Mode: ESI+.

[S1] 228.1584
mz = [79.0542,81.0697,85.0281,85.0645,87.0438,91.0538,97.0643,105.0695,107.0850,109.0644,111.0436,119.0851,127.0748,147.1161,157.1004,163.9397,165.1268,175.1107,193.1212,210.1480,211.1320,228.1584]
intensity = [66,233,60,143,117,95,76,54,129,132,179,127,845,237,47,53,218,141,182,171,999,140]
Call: Composition C12H22NO3+; not identified further. RT 2.7 min.
Fragment ions: 228.1584 C12H22NO3+ (precursor); 211.1320 C12H19O3+ (NH3 lost); 210.1480 C12H20NO2+ (H2O lost); 193.1212 C12H17O2+ (H2O + NH3 lost); 175.1107 C12H15O+ (2 H2O + NH3 lost); 165.1268 C11H17O+ (CH5NO2 lost); 157.1004 C12H13+ (H9NO3 lost); 147.1161 C11H15+ (CH7NO3 lost); 127.0748 C7H11O2+ (C5H11NO lost); 119.0851 C9H11+ (C3H11NO3 lost); 111.0436 C6H7O2+ (C6H15NO lost); 109.0644 C7H9O+ (C5H13NO2 lost); 107.0850 C8H11+ (C4H11NO3 lost); 105.0695 C8H9+ (C4H13NO3 lost); 97.0643 C6H9O+ (C6H13NO2 lost); 91.0538 C7H7+ (C5H15NO3 lost); 87.0438 C4H7O2+ (C8H15NO lost); 85.0645 C5H9O+ (C7H13NO2 lost); 85.0281 C4H5O2+ (C8H17NO lost); 81.0697 C6H9+ (C6H13NO3 lost); 79.0542 C6H7+ (C6H15NO3 lost)

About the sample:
Source given for the study: environmental samples
Acquired on: Q Exactive
Run details: method: C18 reverse phase, positive mode, Q Exactive; material: soil dissolved organic matter; setting: Amazon rain-forest soil; extract: solid phase extraction (PPL), methanol
Title: Soil DOM
